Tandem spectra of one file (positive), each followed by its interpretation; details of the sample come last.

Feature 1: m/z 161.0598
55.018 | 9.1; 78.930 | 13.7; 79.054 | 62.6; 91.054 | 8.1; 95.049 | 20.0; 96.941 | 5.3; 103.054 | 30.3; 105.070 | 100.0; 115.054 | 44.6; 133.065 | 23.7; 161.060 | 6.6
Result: The ion is C10H9O2+. (p = 1.00). Elutes at 500 s.
Fragment ions: 55.018 C3H3O+; 79.054 C6H7+ loss of C4H2O2; 91.054 C7H7+ loss of C3H2O2; 95.049 C6H7O+ loss of C4H2O; 103.054 C8H7+ loss of C2H2O2; 105.070 C8H9+ loss of C2O2; 115.054 C9H7+ loss of CH2O2; 133.065 C9H9O+ loss of CO; 161.060 C10H9O2+ (precursor)

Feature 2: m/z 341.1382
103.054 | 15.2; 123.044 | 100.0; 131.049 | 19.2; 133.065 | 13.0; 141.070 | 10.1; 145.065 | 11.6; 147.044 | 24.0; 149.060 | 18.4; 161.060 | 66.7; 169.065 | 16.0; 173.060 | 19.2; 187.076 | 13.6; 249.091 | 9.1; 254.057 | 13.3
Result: The ion is C20H21O5+. (p = 0.93). Elutes at 499 s.
Fragment ions: 103.054 C8H7+; 123.044 C7H7O2+; 131.049 C9H7O+; 133.065 C9H9O+; 141.070 C11H9+; 145.065 C10H9O+; 147.044 C9H7O2+; 149.060 C9H9O2+; 161.060 C10H9O2+; 169.065 C12H9O+; 173.060 C11H9O2+; 187.076 C12H11O2+; 249.091 C17H13O2+ loss of C3H8O3; 254.057 C15H10O4+•

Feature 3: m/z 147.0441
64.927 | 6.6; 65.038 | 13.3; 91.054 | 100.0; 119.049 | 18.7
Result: The ion is C9H7O2+. (p = 1.00). Elutes at 503 s.
Fragment ions: 65.038 C5H5+ loss of C4H2O2; 91.054 C7H7+ loss of C2O2; 119.049 C8H7O+ loss of CO

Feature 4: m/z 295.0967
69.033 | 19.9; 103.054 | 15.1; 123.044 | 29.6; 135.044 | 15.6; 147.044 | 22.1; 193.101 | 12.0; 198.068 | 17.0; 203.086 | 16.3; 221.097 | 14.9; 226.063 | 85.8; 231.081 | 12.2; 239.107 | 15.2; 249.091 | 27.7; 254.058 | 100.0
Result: The ion is C18H15O4+. (p = 1.00). Elutes at 499 s.
Fragment ions: 69.033 C4H5O+; 103.054 C8H7+; 123.044 C7H7O2+; 135.044 C8H7O2+; 147.044 C9H7O2+; 193.101 C15H13+; 198.068 C13H10O2+•; 203.086 C16H11+ loss of C2H4O4; 221.097 C16H13O+ loss of C2H2O3; 226.063 C14H10O3+•; 231.081 C17H11O+ loss of CH2O2 + H2O; 239.107 C16H15O2+ loss of C2O2; 249.091 C17H13O2+ loss of CH2O2; 254.058 C15H10O4+•

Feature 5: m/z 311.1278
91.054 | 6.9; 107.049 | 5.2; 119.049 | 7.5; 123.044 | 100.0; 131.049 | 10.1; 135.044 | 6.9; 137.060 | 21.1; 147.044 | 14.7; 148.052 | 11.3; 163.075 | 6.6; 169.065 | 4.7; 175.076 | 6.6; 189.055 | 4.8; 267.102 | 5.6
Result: The ion is C19H19O4+. (p = 1.00). Elutes at 500 s.
Fragment ions: 91.054 C7H7+; 107.049 C7H7O+; 119.049 C8H7O+; 123.044 C7H7O2+; 131.049 C9H7O+; 135.044 C8H7O2+; 137.060 C8H9O2+; 147.044 C9H7O2+; 148.052 C9H8O2+•; 163.075 C10H11O2+; 169.065 C12H9O+; 175.076 C11H11O2+; 189.055 C11H9O3+; 267.102 C17H15O3+ loss of C2H4O

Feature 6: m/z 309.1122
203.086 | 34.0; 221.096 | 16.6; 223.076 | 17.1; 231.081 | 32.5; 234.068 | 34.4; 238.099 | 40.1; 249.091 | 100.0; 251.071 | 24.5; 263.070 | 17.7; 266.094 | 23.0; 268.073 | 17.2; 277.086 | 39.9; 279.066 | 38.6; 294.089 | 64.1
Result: The ion is C19H17O4+. (p = 1.00). Elutes at 492 s.
Fragment ions: 203.086 C16H11+; 221.096 C16H13O+ loss of C3H4O3; 223.076 C15H11O2+ loss of C4H6O2; 231.081 C17H11O+ loss of C2H6O3; 234.068 C16H10O2+•; 238.099 C16H14O2+•; 249.091 C17H13O2+ loss of C2H4O2; 251.071 C16H11O3+ loss of C3H6O; 263.070 C17H11O3+ loss of C2H6O; 266.094 C17H14O3+•; 268.073 C16H12O4+•; 277.086 C18H13O3+ loss of CH4O; 279.066 C17H11O4+ loss of C2H6; 294.089 C18H14O4+•

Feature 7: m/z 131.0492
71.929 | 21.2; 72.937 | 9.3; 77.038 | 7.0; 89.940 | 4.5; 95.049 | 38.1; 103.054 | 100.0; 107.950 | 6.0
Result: The ion is C9H7O+. (p = 1.00). Elutes at 499 s.
Fragment ions: 77.038 C6H5+ loss of C3H2O; 103.054 C8H7+ loss of CO

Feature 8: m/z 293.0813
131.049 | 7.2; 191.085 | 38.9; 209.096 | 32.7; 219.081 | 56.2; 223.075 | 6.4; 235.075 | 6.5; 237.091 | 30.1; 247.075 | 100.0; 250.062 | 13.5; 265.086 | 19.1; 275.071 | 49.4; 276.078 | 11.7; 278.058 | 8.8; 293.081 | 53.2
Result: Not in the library, but it fragments like Dihydrotanshinone i (Cc1cccc2c3c(ccc12)C1=C(C(=O)C3=O)C(C)CO1) offset by +13.9793 = +O -H2. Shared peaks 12, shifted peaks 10. Likely C18H12O4, observed as [M+H]+. The link is tentative. Elutes at 491 s.
Fragment ions: 191.085 C15H11+; 209.096 C15H13O+ loss of C3O3; 219.081 C16H11O+ loss of C2H2O3; 223.075 C15H11O2+ loss of C3H2O2; 237.091 C16H13O2+ loss of C2O2; 247.075 C17H11O2+ loss of CH2O2; 250.062 C16H10O3+•; 265.086 C17H13O3+ loss of CO; 275.071 C18H11O3+ loss of H2O; 276.078 C18H12O3+•; 293.081 C18H13O4+ (precursor)

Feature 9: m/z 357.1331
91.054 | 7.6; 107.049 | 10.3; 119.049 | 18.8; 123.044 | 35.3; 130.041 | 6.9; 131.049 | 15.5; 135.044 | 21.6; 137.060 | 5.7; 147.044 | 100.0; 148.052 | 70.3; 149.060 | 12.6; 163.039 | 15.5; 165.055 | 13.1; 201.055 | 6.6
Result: The ion is C20H21O6+. (p = 0.99). Elutes at 498 s.
Fragment ions: 91.054 C7H7+; 107.049 C7H7O+; 119.049 C8H7O+; 123.044 C7H7O2+; 131.049 C9H7O+; 135.044 C8H7O2+; 137.060 C8H9O2+; 147.044 C9H7O2+; 148.052 C9H8O2+•; 149.060 C9H9O2+; 163.039 C9H7O3+; 165.055 C9H9O3+; 201.055 C12H9O3+

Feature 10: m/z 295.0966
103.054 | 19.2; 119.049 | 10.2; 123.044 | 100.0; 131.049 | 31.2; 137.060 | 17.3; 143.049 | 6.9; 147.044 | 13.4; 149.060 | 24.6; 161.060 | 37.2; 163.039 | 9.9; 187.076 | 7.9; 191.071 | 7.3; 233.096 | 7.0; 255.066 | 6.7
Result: The ion is C18H15O4+. Possibly formed in the source. (p = 0.96). Elutes at 489 s.
Fragment ions: 103.054 C8H7+; 119.049 C8H7O+; 123.044 C7H7O2+; 131.049 C9H7O+; 137.060 C8H9O2+; 143.049 C10H7O+; 147.044 C9H7O2+; 149.060 C9H9O2+; 161.060 C10H9O2+; 163.039 C9H7O3+; 187.076 C12H11O2+; 191.071 C11H11O3+; 233.096 C17H13O+ loss of CH2O3; 255.066 C15H11O4+ loss of C3H4

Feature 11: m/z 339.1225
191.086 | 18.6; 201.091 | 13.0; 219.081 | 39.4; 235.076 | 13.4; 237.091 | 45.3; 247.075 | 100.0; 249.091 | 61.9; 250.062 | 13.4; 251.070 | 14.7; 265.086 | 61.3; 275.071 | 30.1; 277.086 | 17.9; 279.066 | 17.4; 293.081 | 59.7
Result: The ion is C20H19O5+. (p = 1.00). Elutes at 491 s.
Fragment ions: 191.086 C15H11+; 201.091 C13H13O2+; 219.081 C16H11O+; 235.076 C16H11O2+; 237.091 C16H13O2+; 247.075 C17H11O2+ loss of C3H8O3; 249.091 C17H13O2+ loss of C3H6O3; 250.062 C16H10O3+•; 251.070 C16H11O3+ loss of C4H8O2; 265.086 C17H13O3+ loss of C3H6O2; 275.071 C18H11O3+ loss of C2H8O2; 277.086 C18H13O3+ loss of C2H6O2; 279.066 C17H11O4+ loss of C3H8O; 293.081 C18H13O4+ loss of C2H6O

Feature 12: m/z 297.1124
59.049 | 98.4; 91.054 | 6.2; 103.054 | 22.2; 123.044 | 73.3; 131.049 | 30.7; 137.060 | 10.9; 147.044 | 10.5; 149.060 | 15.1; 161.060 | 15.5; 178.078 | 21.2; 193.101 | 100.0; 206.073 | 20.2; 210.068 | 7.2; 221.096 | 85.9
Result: The ion is C18H17O4+. (p = 0.98). Elutes at 496 s.
Fragment ions: 59.049 C3H7O+; 91.054 C7H7+; 103.054 C8H7+; 123.044 C7H7O2+; 131.049 C9H7O+; 137.060 C8H9O2+; 147.044 C9H7O2+; 149.060 C9H9O2+; 161.060 C10H9O2+; 178.078 C14H10+•; 193.101 C15H13+; 206.073 C15H10O+•; 221.096 C16H13O+ loss of C2H4O3

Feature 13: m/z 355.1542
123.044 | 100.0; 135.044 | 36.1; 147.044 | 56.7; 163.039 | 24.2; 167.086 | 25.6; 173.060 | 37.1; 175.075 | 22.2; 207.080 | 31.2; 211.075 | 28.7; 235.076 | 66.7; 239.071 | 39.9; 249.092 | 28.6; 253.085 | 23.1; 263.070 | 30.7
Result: Best ion formula, uncertain: C21H23O5+. (p = 0.86). Elutes at 489 s.
Fragment ions: 123.044 C7H7O2+; 135.044 C8H7O2+; 147.044 C9H7O2+; 163.039 C9H7O3+; 167.086 C13H11+; 173.060 C11H9O2+; 175.075 C11H11O2+; 207.080 C15H11O+; 211.075 C14H11O2+; 235.076 C16H11O2+; 239.071 C15H11O3+; 249.092 C17H13O2+; 253.085 C16H13O3+

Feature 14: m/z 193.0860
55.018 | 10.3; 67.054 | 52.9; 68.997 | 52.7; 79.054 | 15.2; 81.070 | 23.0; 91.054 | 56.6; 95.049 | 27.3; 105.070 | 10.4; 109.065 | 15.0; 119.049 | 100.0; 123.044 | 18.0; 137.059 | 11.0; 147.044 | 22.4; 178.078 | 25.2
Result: The ion is C11H13O3+. (p = 1.00). Elutes at 495 s.
Fragment ions: 55.018 C3H3O+; 67.054 C5H7+; 68.997 C3HO2+; 79.054 C6H7+; 81.070 C6H9+; 91.054 C7H7+; 95.049 C6H7O+ loss of C5H6O2; 105.070 C8H9+ loss of C3H4O3; 109.065 C7H9O+ loss of C4H4O2; 119.049 C8H7O+ loss of C3H6O2; 123.044 C7H7O2+ loss of C4H6O; 137.059 C8H9O2+ loss of C3H4O; 147.044 C9H7O2+ loss of C2H6O

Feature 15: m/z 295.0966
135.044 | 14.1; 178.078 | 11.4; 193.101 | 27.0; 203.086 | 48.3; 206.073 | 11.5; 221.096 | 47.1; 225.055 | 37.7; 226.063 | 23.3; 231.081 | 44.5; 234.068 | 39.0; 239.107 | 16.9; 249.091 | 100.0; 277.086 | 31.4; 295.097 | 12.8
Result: The ion is C18H15O4+. Possibly formed in the source. (p = 1.00). Elutes at 492 s.
Fragment ions: 135.044 C8H7O2+; 178.078 C14H10+•; 193.101 C15H13+; 203.086 C16H11+ loss of C2H4O4; 206.073 C15H10O+•; 221.096 C16H13O+ loss of C2H2O3; 225.055 C14H9O3+ loss of C4H6O; 226.063 C14H10O3+•; 231.081 C17H11O+ loss of CH2O2 + H2O; 234.068 C16H10O2+•; 239.107 C16H15O2+ loss of C2O2; 249.091 C17H13O2+ loss of CH2O2; 277.086 C18H13O3+ loss of H2O; 295.097 C18H15O4+ (precursor)

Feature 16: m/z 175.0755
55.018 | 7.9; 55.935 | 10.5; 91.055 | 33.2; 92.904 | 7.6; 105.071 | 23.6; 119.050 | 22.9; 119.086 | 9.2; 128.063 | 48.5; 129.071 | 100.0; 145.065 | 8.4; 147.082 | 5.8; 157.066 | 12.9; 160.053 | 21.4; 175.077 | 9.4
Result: The ion is C11H11O2+. Another ion of the same compound would help confirm this. (p = 0.98). Elutes at 490 s.
Fragment ions: 55.018 C3H3O+; 91.055 C7H7+ loss of C4H4O2; 105.071 C8H9+ loss of C3H2O2; 119.050 C8H7O+ loss of C3H4O; 119.086 C9H11+ loss of C2O2; 128.063 C10H8+•; 129.071 C10H9+ loss of CH2O2; 145.065 C10H9O+ loss of CH2O; 175.077 C11H11O2+ (precursor)

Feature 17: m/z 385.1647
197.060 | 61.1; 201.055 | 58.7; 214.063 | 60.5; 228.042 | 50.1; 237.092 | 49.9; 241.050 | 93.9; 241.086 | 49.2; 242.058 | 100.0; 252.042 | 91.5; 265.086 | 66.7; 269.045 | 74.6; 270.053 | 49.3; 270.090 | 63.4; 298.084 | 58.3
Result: C22H25O6+; most likely C22H24O6 as [M+H]+. No structure assigned. (p = 0.96). Elutes at 503 s.
Fragment ions: 197.060 C13H9O2+; 201.055 C12H9O3+; 214.063 C13H10O3+•; 228.042 C13H8O4+•; 237.092 C16H13O2+; 241.050 C14H9O4+; 241.086 C15H13O3+; 242.058 C14H10O4+•; 252.042 C15H8O4+•; 265.086 C17H13O3+

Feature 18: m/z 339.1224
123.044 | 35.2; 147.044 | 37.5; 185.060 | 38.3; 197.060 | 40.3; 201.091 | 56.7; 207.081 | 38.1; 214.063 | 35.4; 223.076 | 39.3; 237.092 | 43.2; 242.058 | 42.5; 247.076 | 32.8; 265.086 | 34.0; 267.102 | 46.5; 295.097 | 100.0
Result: The ion is C20H19O5+. (p = 0.98). Elutes at 501 s.
Fragment ions: 123.044 C7H7O2+; 147.044 C9H7O2+; 185.060 C12H9O2+; 197.060 C13H9O2+; 201.091 C13H13O2+; 207.081 C15H11O+; 214.063 C13H10O3+•; 223.076 C15H11O2+; 237.092 C16H13O2+; 242.058 C14H10O4+•; 247.076 C17H11O2+ loss of C3H8O3; 265.086 C17H13O3+ loss of C3H6O2; 267.102 C17H15O3+ loss of C3H4O2; 295.097 C18H15O4+ loss of C2H4O

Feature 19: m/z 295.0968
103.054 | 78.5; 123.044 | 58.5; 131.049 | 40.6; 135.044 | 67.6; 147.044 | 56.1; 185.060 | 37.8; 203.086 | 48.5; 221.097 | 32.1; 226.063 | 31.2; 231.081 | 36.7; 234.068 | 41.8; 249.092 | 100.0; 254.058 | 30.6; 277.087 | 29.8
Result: The ion is C18H15O4+. (p = 1.00). Elutes at 502 s.
Fragment ions: 103.054 C8H7+; 123.044 C7H7O2+; 131.049 C9H7O+; 135.044 C8H7O2+; 147.044 C9H7O2+; 185.060 C12H9O2+; 203.086 C16H11+ loss of C2H4O4; 221.097 C16H13O+ loss of C2H2O3; 226.063 C14H10O3+•; 234.068 C16H10O2+•; 249.092 C17H13O2+ loss of CH2O2; 254.058 C15H10O4+•

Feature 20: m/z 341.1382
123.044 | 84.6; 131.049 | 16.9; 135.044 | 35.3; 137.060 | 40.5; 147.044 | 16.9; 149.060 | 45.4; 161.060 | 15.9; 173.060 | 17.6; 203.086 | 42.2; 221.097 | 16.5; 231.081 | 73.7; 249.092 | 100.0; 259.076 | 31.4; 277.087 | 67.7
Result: The ion is C20H21O5+. (p = 0.93). Elutes at 492 s.
Fragment ions: 123.044 C7H7O2+; 131.049 C9H7O+; 135.044 C8H7O2+; 137.060 C8H9O2+; 147.044 C9H7O2+; 149.060 C9H9O2+; 161.060 C10H9O2+; 173.060 C11H9O2+; 203.086 C16H11+; 221.097 C16H13O+; 231.081 C17H11O+; 249.092 C17H13O2+ loss of C3H8O3; 259.076 C18H11O2+ loss of C2H10O3

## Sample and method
Source: Piper
Acquired on: Orbitrap ID-X
Preparation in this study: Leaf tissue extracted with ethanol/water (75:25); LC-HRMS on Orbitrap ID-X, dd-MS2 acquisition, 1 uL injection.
Material: leaf
Method: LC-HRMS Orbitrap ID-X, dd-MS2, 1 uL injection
Extract: ethanol/water 75:25
Project: Piper Plants LC-HRMS Screening
